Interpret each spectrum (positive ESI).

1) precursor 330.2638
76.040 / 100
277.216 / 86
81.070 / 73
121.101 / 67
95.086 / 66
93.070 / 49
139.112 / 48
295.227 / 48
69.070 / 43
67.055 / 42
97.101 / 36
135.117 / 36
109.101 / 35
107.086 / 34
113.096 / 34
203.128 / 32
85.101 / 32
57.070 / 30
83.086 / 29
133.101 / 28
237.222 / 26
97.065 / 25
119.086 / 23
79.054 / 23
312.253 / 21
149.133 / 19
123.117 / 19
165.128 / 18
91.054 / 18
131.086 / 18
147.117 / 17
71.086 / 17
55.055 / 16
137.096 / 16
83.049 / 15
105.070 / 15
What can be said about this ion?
C18H36NO4+; most likely C18H35NO4 as [M+H]+. No structure assigned. Elutes at 268 s.
Annotated peaks: 312.253: C18H34NO3+ (loss of H2O) | 295.227: C18H31O3+ (loss of H2O + NH3) | 277.216: C18H29O2+ (loss of 2 H2O + NH3) | 237.222: C16H29O+ (loss of C2H7NO3) | 203.128: C10H19O4+ | 165.128: C11H17O+ | 149.133: C11H17+ | 147.117: C11H15+ | 139.112: C9H15O+ | 137.096: C9H13O+ | 135.117: C10H15+ | 133.101: C10H13+ | 131.086: C10H11+ | 123.117: C9H15+ | 119.086: C9H11+ | 113.096: C7H13O+ | 109.101: C8H13+ | 107.086: C8H11+ | 105.070: C8H9+ | 97.101: C7H13+ | 97.065: C6H9O+ | 95.086: C7H11+ | 93.070: C7H9+ | 91.054: C7H7+ | 85.101: C6H13+ | 83.086: C6H11+ | 83.049: C5H7O+ | 81.070: C6H9+ | 79.054: C6H7+ | 76.040: C2H6NO2+ | 71.086: C5H11+ | 69.070: C5H9+ | 67.055: C5H7+ | 57.070: C4H9+ | 55.055: C4H7+
Structure candidates for C18H35NO4 [M+H]+, most likely first: CCCCCCC(O)CCCCCCCCC(=O)NCC(=O)O (in silico) (5%) | O=C(O)CNC(=O)CCCCCCCCCCCCCCCO (in silico) (3%) | CCCCCCCCC(O)CCCCCCC(=O)NCC(=O)O (in silico) (3%) | other (89%)

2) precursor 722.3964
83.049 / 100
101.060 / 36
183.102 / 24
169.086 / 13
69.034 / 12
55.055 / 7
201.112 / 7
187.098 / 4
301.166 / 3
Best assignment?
C34H60NO15+; most likely C34H56O15 as [M+NH4]+. No structure assigned. Class: Carboxylic acids and derivatives. Elutes at 266 s.
Annotated peaks: 201.112: C10H17O4+ | 183.102: C10H15O3+ | 169.086: C9H13O3+ | 101.060: C5H9O2+ | 83.049: C5H7O+ | 69.034: C4H5O+ | 55.055: C4H7+

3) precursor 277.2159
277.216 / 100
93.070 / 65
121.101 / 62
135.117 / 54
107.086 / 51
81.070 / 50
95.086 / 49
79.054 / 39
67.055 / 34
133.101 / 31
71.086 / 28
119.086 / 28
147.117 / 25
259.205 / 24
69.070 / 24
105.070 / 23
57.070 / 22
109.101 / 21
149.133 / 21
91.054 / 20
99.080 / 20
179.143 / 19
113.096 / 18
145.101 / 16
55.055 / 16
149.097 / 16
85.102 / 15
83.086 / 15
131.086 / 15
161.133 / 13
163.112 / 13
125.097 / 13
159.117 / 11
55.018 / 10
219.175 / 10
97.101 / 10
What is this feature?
Composition C18H29O2+; not identified further. Elutes at 269 s.
Annotated peaks: 277.216: C18H29O2+ precursor | 259.205: C18H27O+ (loss of H2O) | 219.175: C15H23O+ (loss of C3H6O) | 179.143: C12H19O+ (loss of C6H10O) | 163.112: C11H15O+ | 161.133: C12H17+ | 159.117: C12H15+ | 149.133: C11H17+ | 149.097: C10H13O+ | 147.117: C11H15+ | 145.101: C11H13+ | 135.117: C10H15+ | 133.101: C10H13+ | 131.086: C10H11+ | 125.097: C8H13O+ | 119.086: C9H11+ | 113.096: C7H13O+ | 109.101: C8H13+ | 107.086: C8H11+ | 105.070: C8H9+ | 99.080: C6H11O+ | 97.101: C7H13+ | 95.086: C7H11+ | 93.070: C7H9+ | 91.054: C7H7+ | 85.102: C6H13+ | 83.086: C6H11+ | 81.070: C6H9+ | 79.054: C6H7+ | 71.086: C5H11+ | 69.070: C5H9+ | 67.055: C5H7+ | 57.070: C4H9+ | 55.055: C4H7+ | 55.018: C3H3O+

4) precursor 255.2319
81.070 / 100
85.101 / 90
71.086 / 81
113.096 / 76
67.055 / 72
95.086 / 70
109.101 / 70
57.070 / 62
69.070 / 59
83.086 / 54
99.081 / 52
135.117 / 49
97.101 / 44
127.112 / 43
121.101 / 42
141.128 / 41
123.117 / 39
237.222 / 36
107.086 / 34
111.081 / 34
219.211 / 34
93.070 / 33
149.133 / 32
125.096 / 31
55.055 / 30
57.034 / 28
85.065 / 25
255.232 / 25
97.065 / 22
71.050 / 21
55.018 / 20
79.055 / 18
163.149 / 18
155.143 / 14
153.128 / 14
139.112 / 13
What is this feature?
C16H31O2+; most likely C16H30O2 as [M+H]+. No structure assigned. Class: Fatty Acyls. Elutes at 263 s.
Annotated peaks: 255.232: C16H31O2+ precursor | 237.222: C16H29O+ (loss of H2O) | 219.211: C16H27+ (loss of 2 H2O) | 155.143: C10H19O+ | 153.128: C10H17O+ | 141.128: C9H17O+ | 139.112: C9H15O+ | 135.117: C10H15+ | 127.112: C8H15O+ | 125.096: C8H13O+ | 123.117: C9H15+ | 113.096: C7H13O+ | 111.081: C7H11O+ | 109.101: C8H13+ | 107.086: C8H11+ | 99.081: C6H11O+ | 97.101: C7H13+ | 97.065: C6H9O+ | 95.086: C7H11+ | 93.070: C7H9+ | 85.101: C6H13+ | 85.065: C5H9O+ | 83.086: C6H11+ | 81.070: C6H9+ | 79.055: C6H7+ | 71.086: C5H11+ | 71.050: C4H7O+ | 69.070: C5H9+ | 67.055: C5H7+ | 57.070: C4H9+ | 57.034: C3H5O+ | 55.055: C4H7+ | 55.018: C3H3O+

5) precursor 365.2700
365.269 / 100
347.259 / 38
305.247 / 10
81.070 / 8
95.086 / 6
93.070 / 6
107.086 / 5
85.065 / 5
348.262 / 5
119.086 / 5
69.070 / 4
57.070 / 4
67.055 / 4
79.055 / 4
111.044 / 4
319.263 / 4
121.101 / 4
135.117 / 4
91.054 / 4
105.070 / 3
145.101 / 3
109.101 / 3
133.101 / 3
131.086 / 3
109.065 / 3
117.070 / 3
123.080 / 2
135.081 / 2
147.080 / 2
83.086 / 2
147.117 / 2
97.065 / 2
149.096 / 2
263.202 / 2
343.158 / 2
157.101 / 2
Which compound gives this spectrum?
C22H37O4+; most likely C22H36O4 as [M+H]+. No structure assigned. Elutes at 271 s.
Annotated peaks: 365.269: C22H37O4+ precursor | 347.259: C22H35O3+ (loss of H2O) | 319.263: C21H35O2+ (loss of CH2O2) | 305.247: C20H33O2+ (loss of C2H4O2) | 263.202: C17H27O2+ | 157.101: C12H13+ | 149.096: C10H13O+ | 147.117: C11H15+ | 147.080: C10H11O+ | 145.101: C11H13+ | 135.117: C10H15+ | 135.081: C9H11O+ | 133.101: C10H13+ | 131.086: C10H11+ | 123.080: C8H11O+ | 119.086: C9H11+ | 117.070: C9H9+ | 111.044: C6H7O2+ | 109.101: C8H13+ | 109.065: C7H9O+ | 107.086: C8H11+ | 105.070: C8H9+ | 97.065: C6H9O+ | 95.086: C7H11+ | 93.070: C7H9+ | 91.054: C7H7+ | 85.065: C5H9O+ | 83.086: C6H11+ | 81.070: C6H9+ | 79.055: C6H7+ | 69.070: C5H9+ | 67.055: C5H7+ | 57.070: C4H9+

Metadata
Source given for the study: environmental samples
Acquired on: Q Exactive
Preparation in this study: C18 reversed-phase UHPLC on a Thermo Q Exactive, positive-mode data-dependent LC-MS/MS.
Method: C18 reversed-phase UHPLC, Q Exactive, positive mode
Data set: EMP 500 Metabolomics
MassIVE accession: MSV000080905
